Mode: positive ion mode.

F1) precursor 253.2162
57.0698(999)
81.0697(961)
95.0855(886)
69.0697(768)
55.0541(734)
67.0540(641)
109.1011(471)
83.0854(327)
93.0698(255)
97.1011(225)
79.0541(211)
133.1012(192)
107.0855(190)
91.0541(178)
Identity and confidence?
Level 3: related to FA 16:1, with -H2 (-2.0157 Da). Formula C16H28O2, [M+H]+. Reads as two fewer hydrogens (one more ring or double bond). The formula is firmer than the structure. Eluted at 8.6 min.
Peak assignments: 133.1012 = C10H13+; 109.1011 = C8H13+; 107.0855 = C8H11+; 97.1011 = C7H13+; 95.0855 = C7H11+; 93.0698 = C7H9+; 91.0541 = C7H7+; 83.0854 = C6H11+; 81.0697 = C6H9+; 79.0541 = C6H7+; 69.0697 = C5H9+; 67.0540 = C5H7+; 57.0698 = C4H9+; 55.0541 = C4H7+

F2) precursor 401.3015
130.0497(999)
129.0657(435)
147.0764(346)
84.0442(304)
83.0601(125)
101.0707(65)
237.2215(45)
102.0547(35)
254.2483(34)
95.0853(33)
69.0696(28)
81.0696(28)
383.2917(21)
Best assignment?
Ion C21H41N2O5+, likely [M+H]+ of C21H40N2O5; structure open. Class: Carboxylic acids and derivatives. Eluted at 8.4 min.
Peak assignments: 237.2215 = C16H29O+; 147.0764 = C5H11N2O3+; 130.0497 = C5H8NO3+; 129.0657 = C5H9N2O2+; 101.0707 = C4H9N2O+; 84.0442 = C4H6NO+; 83.0601 = C4H7N2+
Candidates for C21H40N2O5 [M+H]+, with the chance of each: CCCCCCCCC(O)CCCCCCC(=O)NC(CCC(N)=O)C(=O)O (in silico) 0.09; 3-hydroxyhexadecanoyl glutamine, CCCCCCCCCCCCCC(O)CC(=O)NC(CCC(N)=O)C(=O)O (in silico) 0.07; NC(=O)CCC(NC(=O)CCCCCCCCCCCCCCCO)C(=O)O (in silico) 0.05; something else 0.79

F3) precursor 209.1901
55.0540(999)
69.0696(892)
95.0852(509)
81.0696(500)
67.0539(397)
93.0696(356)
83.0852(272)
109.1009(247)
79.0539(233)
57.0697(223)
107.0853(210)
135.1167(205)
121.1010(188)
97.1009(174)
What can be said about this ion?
The ion is C14H25O+. Eluted at 9.1 min.
Peak assignments: 135.1167 = C10H15+ (loss of C4H10O); 121.1010 = C9H13+ (loss of C5H12O); 109.1009 = C8H13+; 107.0853 = C8H11+; 97.1009 = C7H13+; 95.0852 = C7H11+; 93.0696 = C7H9+; 83.0852 = C6H11+; 81.0696 = C6H9+; 79.0539 = C6H7+; 69.0696 = C5H9+; 67.0539 = C5H7+; 57.0697 = C4H9+; 55.0540 = C4H7+

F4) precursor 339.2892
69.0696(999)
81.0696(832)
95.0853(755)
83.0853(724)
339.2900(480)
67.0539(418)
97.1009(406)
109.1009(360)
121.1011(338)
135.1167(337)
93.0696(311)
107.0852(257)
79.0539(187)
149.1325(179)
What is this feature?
Ion C21H39O3+, likely [M+H-H2O]+ of C21H40O4; structure open. Eluted at 9.7 min.
Peak assignments: 339.2900 = C21H39O3+ (precursor); 149.1325 = C11H17+; 135.1167 = C10H15+; 121.1011 = C9H13+; 109.1009 = C8H13+; 107.0852 = C8H11+; 97.1009 = C7H13+; 95.0853 = C7H11+; 93.0696 = C7H9+; 83.0853 = C6H11+; 81.0696 = C6H9+; 79.0539 = C6H7+; 69.0696 = C5H9+; 67.0539 = C5H7+

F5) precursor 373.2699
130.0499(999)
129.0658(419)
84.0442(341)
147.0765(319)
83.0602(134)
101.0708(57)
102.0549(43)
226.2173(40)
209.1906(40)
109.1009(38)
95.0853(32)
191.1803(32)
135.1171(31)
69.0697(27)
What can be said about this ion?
Ion C19H37N2O5+, likely [M+H]+ of C19H36N2O5; structure open. Eluted at 7.2 min.
Peak assignments: 209.1906 = C14H25O+; 147.0765 = C5H11N2O3+; 130.0499 = C5H8NO3+; 129.0658 = C5H9N2O2+; 102.0549 = C4H8NO2+; 101.0708 = C4H9N2O+; 84.0442 = C4H6NO+; 83.0602 = C4H7N2+
Candidates for C19H36N2O5 [M+H]+, with the chance of each: 3-hydroxytetradecanoyl glutamine, CCCCCCCCCCCC(O)CC(=O)NC(CCC(N)=O)C(=O)O (in silico) 0.12; something else 0.88

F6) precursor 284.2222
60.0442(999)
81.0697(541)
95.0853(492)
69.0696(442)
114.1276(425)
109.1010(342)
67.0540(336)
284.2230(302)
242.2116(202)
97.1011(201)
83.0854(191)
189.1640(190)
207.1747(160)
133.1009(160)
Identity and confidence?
The ion is C16H30NO3+. Eluted at 9.6 min.
Peak assignments: 284.2230 = C16H30NO3+ (precursor); 242.2116 = C14H28NO2+ (loss of C2H2O); 207.1747 = C14H23O+ (loss of C2H7NO2); 189.1640 = C14H21+ (loss of C2H9NO3); 133.1009 = C10H13+; 114.1276 = C7H16N+; 109.1010 = C8H13+; 97.1011 = C7H13+; 95.0853 = C7H11+; 83.0854 = C6H11+; 81.0697 = C6H9+; 69.0696 = C5H9+; 67.0540 = C5H7+; 60.0442 = C2H6NO+

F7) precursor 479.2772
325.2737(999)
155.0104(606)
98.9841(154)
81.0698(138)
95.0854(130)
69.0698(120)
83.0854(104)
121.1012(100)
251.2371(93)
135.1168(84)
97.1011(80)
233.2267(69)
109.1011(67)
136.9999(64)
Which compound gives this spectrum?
The ion is C23H44O8P+. Class: Glycerophospholipids. Eluted at 8.9 min.
Peak assignments: 325.2737 = C20H37O3+; 251.2371 = C17H31O+; 233.2267 = C17H29+; 155.0104 = C3H8O5P+; 136.9999 = C3H6O4P+; 135.1168 = C10H15+; 121.1012 = C9H13+; 109.1011 = C8H13+; 98.9841 = H4O4P+; 97.1011 = C7H13+; 95.0854 = C7H11+; 83.0854 = C6H11+; 81.0698 = C6H9+; 69.0698 = C5H9+

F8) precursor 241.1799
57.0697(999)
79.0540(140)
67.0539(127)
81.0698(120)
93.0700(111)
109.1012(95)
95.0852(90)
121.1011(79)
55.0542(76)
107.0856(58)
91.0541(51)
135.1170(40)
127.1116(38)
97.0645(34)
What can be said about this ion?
Ion C14H25O3+, likely [M+H]+ of C14H24O3; structure open. Eluted at 8.3 min.
Peak assignments: 121.1011 = C9H13+; 109.1012 = C8H13+; 107.0856 = C8H11+; 95.0852 = C7H11+; 93.0700 = C7H9+; 91.0541 = C7H7+; 81.0698 = C6H9+; 79.0540 = C6H7+; 67.0539 = C5H7+; 57.0697 = C4H9+; 55.0542 = C4H7+

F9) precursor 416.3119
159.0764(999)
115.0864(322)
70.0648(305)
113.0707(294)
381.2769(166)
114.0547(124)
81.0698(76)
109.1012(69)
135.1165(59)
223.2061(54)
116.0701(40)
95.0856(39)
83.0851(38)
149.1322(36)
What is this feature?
Level 3: related to the [M+H]+ ion of 3-hydroxyhexadecanoyl citrulline, CCCCCCCCCCCCCC(O)CC(=O)NC(CCCNC(N)=O)C(=O)O, with -CH2 (-14.0157 Da). So [M+H]+ of C21H41N3O5. Likely change: one CH2 fewer (demethylated form or lower homolog). Treat the relationship as a lead only. Eluted at 7.8 min.
Peak assignments: 223.2061 = C15H27O+; 159.0764 = C6H11N2O3+; 149.1322 = C11H17+; 135.1165 = C10H15+; 116.0701 = C5H10NO2+; 115.0864 = C5H11N2O+; 114.0547 = C5H8NO2+; 113.0707 = C5H9N2O+; 109.1012 = C8H13+; 95.0856 = C7H11+; 83.0851 = C6H11+; 81.0698 = C6H9+; 70.0648 = C4H8N+

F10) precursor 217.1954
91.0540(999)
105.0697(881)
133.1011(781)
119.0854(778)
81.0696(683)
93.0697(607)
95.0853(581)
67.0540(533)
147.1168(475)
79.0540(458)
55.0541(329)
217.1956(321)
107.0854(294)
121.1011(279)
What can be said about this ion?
The ion is C16H25+. Eluted at 8.8 min.
Peak assignments: 217.1956 = C16H25+ (precursor); 147.1168 = C11H15+ (loss of C5H10); 133.1011 = C10H13+ (loss of C6H12); 121.1011 = C9H13+ (loss of C7H12); 119.0854 = C9H11+ (loss of C7H14); 107.0854 = C8H11+; 105.0697 = C8H9+; 95.0853 = C7H11+; 93.0697 = C7H9+; 91.0540 = C7H7+; 81.0696 = C6H9+; 79.0540 = C6H7+; 67.0540 = C5H7+; 55.0541 = C4H7+

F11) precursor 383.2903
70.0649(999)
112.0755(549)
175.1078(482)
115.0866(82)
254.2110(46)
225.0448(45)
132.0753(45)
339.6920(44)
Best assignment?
Ion C21H39N2O4+, likely [M+H]+ of C21H38N2O4; structure open. Eluted at 7.5 min.
Peak assignments: 254.2110 = C15H28NO2+; 175.1078 = C7H15N2O3+; 115.0866 = C5H11N2O+; 112.0755 = C6H10NO+; 70.0649 = C4H8N+

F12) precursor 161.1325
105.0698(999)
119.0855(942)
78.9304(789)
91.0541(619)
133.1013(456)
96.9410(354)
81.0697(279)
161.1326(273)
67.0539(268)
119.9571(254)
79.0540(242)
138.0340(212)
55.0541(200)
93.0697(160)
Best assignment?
The ion is C12H17+. Eluted at 7.4 min.
Peak assignments: 161.1326 = C12H17+ (precursor); 133.1013 = C10H13+ (loss of C2H4); 119.0855 = C9H11+ (loss of C3H6); 105.0698 = C8H9+ (loss of C4H8); 93.0697 = C7H9+ (loss of C5H8); 91.0541 = C7H7+ (loss of C5H10); 81.0697 = C6H9+ (loss of C6H8); 79.0540 = C6H7+ (loss of C6H10); 67.0539 = C5H7+ (loss of C7H10); 55.0541 = C4H7+
Candidates for C12H18O [M+H-H2O]+, with the chance of each: CC1(C)C2CC=C(C3(O)CC3)C1C2 0.06; 2-ethenyl-6-ethylidenebicyclo[2.2.2]octan-2-ol, C=CC1(O)CC2CCC1C(=CC)C2 0.06; something else 0.88

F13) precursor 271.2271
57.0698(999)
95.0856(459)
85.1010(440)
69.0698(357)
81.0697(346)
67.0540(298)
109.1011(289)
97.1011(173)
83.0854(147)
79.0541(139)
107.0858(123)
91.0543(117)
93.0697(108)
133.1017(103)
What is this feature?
The ion is C16H31O3+. Class: Fatty Acyls. Eluted at 8.8 min.
Peak assignments: 133.1017 = C10H13+; 109.1011 = C8H13+; 107.0858 = C8H11+; 97.1011 = C7H13+; 95.0856 = C7H11+; 93.0697 = C7H9+; 91.0543 = C7H7+; 85.1010 = C6H13+; 83.0854 = C6H11+; 81.0697 = C6H9+; 79.0541 = C6H7+; 69.0698 = C5H9+; 67.0540 = C5H7+; 57.0698 = C4H9+

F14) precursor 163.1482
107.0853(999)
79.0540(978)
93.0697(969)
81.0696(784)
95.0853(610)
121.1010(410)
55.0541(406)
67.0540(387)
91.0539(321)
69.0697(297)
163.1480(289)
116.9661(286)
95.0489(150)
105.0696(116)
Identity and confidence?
The ion is C12H19+. Eluted at 8.3 min.
Peak assignments: 163.1480 = C12H19+ (precursor); 121.1010 = C9H13+ (loss of C3H6); 107.0853 = C8H11+ (loss of C4H8); 105.0696 = C8H9+ (loss of C4H10); 95.0853 = C7H11+ (loss of C5H8); 93.0697 = C7H9+ (loss of C5H10); 91.0539 = C7H7+ (loss of C5H12); 81.0696 = C6H9+ (loss of C6H10); 79.0540 = C6H7+ (loss of C6H12); 69.0697 = C5H9+ (loss of C7H10); 67.0540 = C5H7+ (loss of C7H12); 55.0541 = C4H7+

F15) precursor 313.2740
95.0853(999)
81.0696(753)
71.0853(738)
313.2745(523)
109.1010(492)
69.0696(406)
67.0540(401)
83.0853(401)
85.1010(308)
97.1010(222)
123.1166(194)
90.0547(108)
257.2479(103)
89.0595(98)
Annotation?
The ion is C19H37O3+. Class: Glycerolipids. Eluted at 8.9 min.
Peak assignments: 313.2745 = C19H37O3+ (precursor); 257.2479 = C16H33O2+ (loss of C3H4O); 123.1166 = C9H15+; 109.1010 = C8H13+; 97.1010 = C7H13+; 95.0853 = C7H11+; 85.1010 = C6H13+; 83.0853 = C6H11+; 81.0696 = C6H9+; 71.0853 = C5H11+; 69.0696 = C5H9+; 67.0540 = C5H7+

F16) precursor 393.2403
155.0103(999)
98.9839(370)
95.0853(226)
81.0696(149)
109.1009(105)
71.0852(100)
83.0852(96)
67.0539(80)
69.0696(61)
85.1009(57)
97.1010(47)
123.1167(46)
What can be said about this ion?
The ion is C19H38O6P+. Eluted at 9.5 min.
Peak assignments: 155.0103 = C3H8O5P+; 123.1167 = C9H15+; 109.1009 = C8H13+; 98.9839 = H4O4P+; 97.1010 = C7H13+; 95.0853 = C7H11+; 85.1009 = C6H13+; 83.0852 = C6H11+; 81.0696 = C6H9+; 71.0852 = C5H11+; 69.0696 = C5H9+; 67.0539 = C5H7+
Candidates for C19H37O6P [M+H]+, with the chance of each: CPA(16:0/0:0), CCCCCCCCCCCCCCCC(=O)OCC1COP(=O)(O)O1 0.30; something else 0.70

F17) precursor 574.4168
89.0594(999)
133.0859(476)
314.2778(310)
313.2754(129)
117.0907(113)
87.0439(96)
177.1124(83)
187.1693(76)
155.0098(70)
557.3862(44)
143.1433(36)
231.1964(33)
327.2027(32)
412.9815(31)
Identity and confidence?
Ion C27H60NO11+, likely [M+NH4]+ of C27H56O11; structure open. Eluted at 8.9 min.
Peak assignments: 313.2754 = C22H35N+•; 187.1693 = C11H23O2+; 177.1124 = C8H17O4+; 133.0859 = C6H13O3+; 117.0907 = C6H13O2+; 89.0594 = C4H9O2+; 87.0439 = C4H7O2+
Candidates for C27H56O11 [M+NH4]+, with the chance of each: CCCCCCCOCCOCCOCCOCCOCCOCCOCCOCCOCCOCCO 0.52; something else 0.48

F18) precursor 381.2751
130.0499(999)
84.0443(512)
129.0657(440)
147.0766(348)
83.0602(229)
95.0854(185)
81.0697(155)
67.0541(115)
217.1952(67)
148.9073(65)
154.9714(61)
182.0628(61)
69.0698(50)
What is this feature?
The ion is C21H37N2O4+. Eluted at 8.9 min.
Peak assignments: 217.1952 = C16H25+; 147.0766 = C5H11N2O3+; 130.0499 = C5H8NO3+; 129.0657 = C5H9N2O2+; 95.0854 = C7H11+; 84.0443 = C4H6NO+; 83.0602 = C4H7N2+; 81.0697 = C6H9+; 69.0698 = C5H9+; 67.0541 = C5H7+

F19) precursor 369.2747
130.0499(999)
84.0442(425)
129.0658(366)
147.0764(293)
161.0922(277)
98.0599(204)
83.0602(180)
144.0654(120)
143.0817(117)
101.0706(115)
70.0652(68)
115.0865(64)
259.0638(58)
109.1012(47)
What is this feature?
Ion C20H37N2O4+, likely [M+H]+ of C20H36N2O4; structure open. Eluted at 7.4 min.
Peak assignments: 161.0922 = C6H13N2O3+; 147.0764 = C5H11N2O3+; 144.0654 = C6H10NO3+; 143.0817 = C6H11N2O2+; 130.0499 = C5H8NO3+; 129.0658 = C5H9N2O2+; 115.0865 = C5H11N2O+; 109.1012 = C8H13+; 101.0706 = C4H9N2O+; 98.0599 = C5H8NO+; 84.0442 = C4H6NO+; 83.0602 = C4H7N2+; 70.0652 = C4H8N+

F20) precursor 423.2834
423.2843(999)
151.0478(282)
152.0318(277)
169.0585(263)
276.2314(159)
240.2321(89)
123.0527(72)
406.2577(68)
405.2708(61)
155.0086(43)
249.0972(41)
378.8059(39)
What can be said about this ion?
Ion C21H40N2NaO5+, likely [M+Na]+ of C21H40N2O5; structure open. Eluted at 8.4 min.
Peak assignments: 423.2843 = C21H40N2NaO5+ (precursor); 405.2708 = C21H38N2NaO4+ (loss of H2O); 276.2314 = C18H30NO+; 240.2321 = C15H30NO+; 169.0585 = C5H10N2NaO3+; 152.0318 = C5H7NNaO3+; 151.0478 = C5H8N2NaO2+; 123.0527 = C4H8N2NaO+
Candidates for C21H40N2O5 [M+Na]+, with the chance of each: 3-hydroxyhexadecanoyl glutamine, CCCCCCCCCCCCCC(O)CC(=O)NC(CCC(N)=O)C(=O)O (in silico) 0.14; CCCCCCCCC(O)CCCCCCC(=O)NC(CCC(N)=O)C(=O)O (in silico) 0.05; NC(=O)CCC(NC(=O)CCCCCCCCCCCCCCCO)C(=O)O (in silico) 0.04; something else 0.77

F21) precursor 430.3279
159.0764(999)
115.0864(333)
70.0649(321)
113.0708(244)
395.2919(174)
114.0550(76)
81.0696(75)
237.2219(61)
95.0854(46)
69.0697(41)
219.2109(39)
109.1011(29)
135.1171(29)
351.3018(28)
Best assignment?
Tentative composition C22H44N3O5+. Class: Carboxylic acids and derivatives. Eluted at 8.4 min.
Peak assignments: 237.2219 = C16H29O+; 159.0764 = C6H11N2O3+; 115.0864 = C5H11N2O+; 114.0550 = C5H8NO2+; 113.0708 = C5H9N2O+; 95.0854 = C7H11+; 81.0696 = C6H9+; 70.0649 = C4H8N+; 69.0697 = C5H9+

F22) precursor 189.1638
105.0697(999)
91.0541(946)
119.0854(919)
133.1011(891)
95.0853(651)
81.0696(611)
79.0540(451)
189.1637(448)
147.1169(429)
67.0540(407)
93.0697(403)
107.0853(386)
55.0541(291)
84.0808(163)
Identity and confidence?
Precursor ion composition C14H21+; no structure assigned. Eluted at 8.7 min.
Peak assignments: 189.1637 = C14H21+ (precursor); 147.1169 = C11H15+ (loss of C3H6); 133.1011 = C10H13+ (loss of C4H8); 119.0854 = C9H11+ (loss of C5H10); 107.0853 = C8H11+ (loss of C6H10); 105.0697 = C8H9+ (loss of C6H12); 95.0853 = C7H11+ (loss of C7H10); 93.0697 = C7H9+ (loss of C7H12); 91.0541 = C7H7+ (loss of C7H14); 81.0696 = C6H9+; 79.0540 = C6H7+; 67.0540 = C5H7+; 55.0541 = C4H7+

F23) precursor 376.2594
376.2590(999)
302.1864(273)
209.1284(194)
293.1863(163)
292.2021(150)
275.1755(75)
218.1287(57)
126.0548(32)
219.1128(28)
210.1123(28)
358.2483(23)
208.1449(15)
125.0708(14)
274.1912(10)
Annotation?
The ion is C21H34N3O3+. Class: Benzene and substituted derivatives. Eluted at 8.9 min.
Peak assignments: 376.2590 = C21H34N3O3+ (precursor); 358.2483 = C21H32N3O2+ (loss of H2O); 302.1864 = C17H24N3O2+ (loss of C4H10O); 293.1863 = C16H25N2O3+ (loss of C5H9N); 292.2021 = C16H26N3O2+ (loss of C5H8O); 275.1755 = C16H23N2O2+; 219.1128 = C12H15N2O2+; 218.1287 = C12H16N3O+; 210.1123 = C11H16NO3+; 209.1284 = C11H17N2O2+; 208.1449 = C11H18N3O+; 126.0548 = C6H8NO2+; 125.0708 = C6H9N2O+

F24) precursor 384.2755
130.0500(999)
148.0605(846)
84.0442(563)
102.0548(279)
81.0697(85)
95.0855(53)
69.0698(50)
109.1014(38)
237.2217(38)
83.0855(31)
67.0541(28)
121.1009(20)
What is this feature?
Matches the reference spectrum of FA 16:1 amide of glutamic acid: C21H37NO5, ion [M+H]+. Double-bond position and branching are not determined. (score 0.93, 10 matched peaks). Eluted at 8.8 min.
Peak assignments: 237.2217 = C16H29O+; 148.0605 = C5H10NO4+; 130.0500 = C5H8NO3+; 121.1009 = C9H13+; 109.1014 = C8H13+; 102.0548 = C4H8NO2+; 95.0855 = C7H11+; 84.0442 = C4H6NO+; 83.0855 = C6H11+; 81.0697 = C6H9+

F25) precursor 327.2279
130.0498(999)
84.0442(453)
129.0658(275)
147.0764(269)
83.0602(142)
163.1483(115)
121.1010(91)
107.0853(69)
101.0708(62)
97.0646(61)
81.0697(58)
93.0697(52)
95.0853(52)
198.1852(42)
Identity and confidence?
The ion is C17H31N2O4+. Eluted at 8.5 min.
Peak assignments: 198.1852 = C12H24NO+; 163.1483 = C12H19+; 147.0764 = C5H11N2O3+; 130.0498 = C5H8NO3+; 129.0658 = C5H9N2O2+; 121.1010 = C9H13+; 107.0853 = C8H11+; 101.0708 = C4H9N2O+; 97.0646 = C6H9O+; 95.0853 = C7H11+; 93.0697 = C7H9+; 84.0442 = C4H6NO+; 83.0602 = C4H7N2+; 81.0697 = C6H9+

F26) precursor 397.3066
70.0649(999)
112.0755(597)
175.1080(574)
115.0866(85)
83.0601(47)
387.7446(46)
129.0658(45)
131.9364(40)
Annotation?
Ion C22H41N2O4+, likely [M+H]+ of C22H40N2O4; structure open. Eluted at 8.1 min.
Peak assignments: 175.1080 = C7H15N2O3+; 129.0658 = C5H9N2O2+; 115.0866 = C5H11N2O+; 112.0755 = C6H10NO+; 83.0601 = C4H7N2+; 70.0649 = C4H8N+

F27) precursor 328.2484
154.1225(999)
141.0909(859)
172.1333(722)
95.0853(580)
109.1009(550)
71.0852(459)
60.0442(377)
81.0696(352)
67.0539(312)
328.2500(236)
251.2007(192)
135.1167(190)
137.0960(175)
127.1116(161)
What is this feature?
The ion is C18H34NO4+. Eluted at 8.7 min.
Peak assignments: 328.2500 = C18H34NO4+ (precursor); 251.2007 = C16H27O2+ (loss of C2H7NO2); 172.1333 = C9H18NO2+; 154.1225 = C9H16NO+; 141.0909 = C8H13O2+; 137.0960 = C9H13O+; 135.1167 = C10H15+; 127.1116 = C8H15O+; 109.1009 = C8H13+; 95.0853 = C7H11+; 81.0696 = C6H9+; 71.0852 = C5H11+; 67.0539 = C5H7+; 60.0442 = C2H6NO+

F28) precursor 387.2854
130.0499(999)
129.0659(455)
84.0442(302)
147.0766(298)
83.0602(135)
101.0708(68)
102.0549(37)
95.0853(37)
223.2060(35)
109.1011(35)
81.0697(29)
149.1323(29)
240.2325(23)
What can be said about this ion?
Ion C20H39N2O5+, likely [M+H]+ of C20H38N2O5; structure open. Eluted at 7.8 min.
Peak assignments: 147.0766 = C5H11N2O3+; 130.0499 = C5H8NO3+; 129.0659 = C5H9N2O2+; 101.0708 = C4H9N2O+; 84.0442 = C4H6NO+; 83.0602 = C4H7N2+

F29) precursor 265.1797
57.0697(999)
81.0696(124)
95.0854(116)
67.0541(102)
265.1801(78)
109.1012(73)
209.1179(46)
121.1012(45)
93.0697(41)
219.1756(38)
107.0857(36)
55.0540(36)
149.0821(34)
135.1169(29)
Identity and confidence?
The ion is C16H25O3+. Eluted at 9.3 min.
Peak assignments: 265.1801 = C16H25O3+ (precursor); 209.1179 = C12H17O3+ (loss of C4H8); 121.1012 = C9H13+; 109.1012 = C8H13+; 95.0854 = C7H11+; 93.0697 = C7H9+; 81.0696 = C6H9+; 67.0541 = C5H7+; 57.0697 = C4H9+

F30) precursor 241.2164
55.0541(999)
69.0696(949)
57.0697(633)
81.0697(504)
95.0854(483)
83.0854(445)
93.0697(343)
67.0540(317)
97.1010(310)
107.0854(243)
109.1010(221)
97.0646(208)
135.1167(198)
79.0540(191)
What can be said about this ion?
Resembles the [M+H]+ spectrum of FA 14:1 (m/z 227.2006); the precursor differs by +CH2. Likely C15H28O2, observed as [M+H]+. Probably one more CH2 (methylated form or homolog); the site is not known. Eluted at 9.5 min.
Peak assignments: 109.1010 = C8H13+; 107.0854 = C8H11+; 97.1010 = C7H13+; 97.0646 = C6H9O+; 95.0854 = C7H11+; 93.0697 = C7H9+; 83.0854 = C6H11+; 81.0697 = C6H9+; 79.0540 = C6H7+; 69.0696 = C5H9+; 67.0540 = C5H7+; 57.0697 = C4H9+; 55.0541 = C4H7+

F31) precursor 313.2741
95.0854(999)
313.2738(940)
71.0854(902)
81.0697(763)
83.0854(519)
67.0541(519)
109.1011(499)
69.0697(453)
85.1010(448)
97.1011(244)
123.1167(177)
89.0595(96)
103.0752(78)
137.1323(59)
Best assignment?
The ion is C19H37O3+. Eluted at 9.4 min.
Peak assignments: 313.2738 = C19H37O3+ (precursor); 137.1323 = C10H17+; 123.1167 = C9H15+; 109.1011 = C8H13+; 103.0752 = C5H11O2+; 97.1011 = C7H13+; 95.0854 = C7H11+; 85.1010 = C6H13+; 83.0854 = C6H11+; 81.0697 = C6H9+; 71.0854 = C5H11+; 69.0697 = C5H9+; 67.0541 = C5H7+

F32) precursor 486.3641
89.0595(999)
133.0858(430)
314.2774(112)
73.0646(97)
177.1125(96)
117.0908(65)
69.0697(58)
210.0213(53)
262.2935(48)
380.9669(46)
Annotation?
Ion C23H52NO9+, likely [M+NH4]+ of C23H48O9; structure open. Eluted at 8.9 min.
Peak assignments: 177.1125 = C8H17O4+; 133.0858 = C6H13O3+; 117.0908 = C6H13O2+; 89.0595 = C4H9O2+; 73.0646 = C4H9O+; 69.0697 = C5H9+
Candidates for C23H48O9 [M+NH4]+, with the chance of each: CCCCCCCOCCOCCOCCOCCOCCOCCOCCOCCO 0.51; CCC(C)CCCOCCOCCOCCOCCOCCOCCOCCOCCO 0.07; something else 0.42

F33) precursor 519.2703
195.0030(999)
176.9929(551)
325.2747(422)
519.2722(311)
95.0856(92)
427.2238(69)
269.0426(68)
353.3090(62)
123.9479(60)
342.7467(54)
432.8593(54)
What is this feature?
Ion C23H45NaO9P+, likely [M+Na]+ of C23H45O9P; structure open. Class: Glycerophospholipids. Eluted at 9.0 min.
Peak assignments: 519.2722 = C23H45NaO9P+ (precursor); 427.2238 = C22H36O6P+ (loss of CH9NaO3); 195.0030 = C3H9NaO6P+; 176.9929 = C3H7NaO5P+; 95.0856 = C7H11+

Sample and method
Species: Amycolatopsis japonicum
Instrument: Orbitrap ID-X
Preparation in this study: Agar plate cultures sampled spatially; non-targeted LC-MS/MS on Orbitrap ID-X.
Genotype: EDDS gene deletion mutant
Setting: agar plate
Data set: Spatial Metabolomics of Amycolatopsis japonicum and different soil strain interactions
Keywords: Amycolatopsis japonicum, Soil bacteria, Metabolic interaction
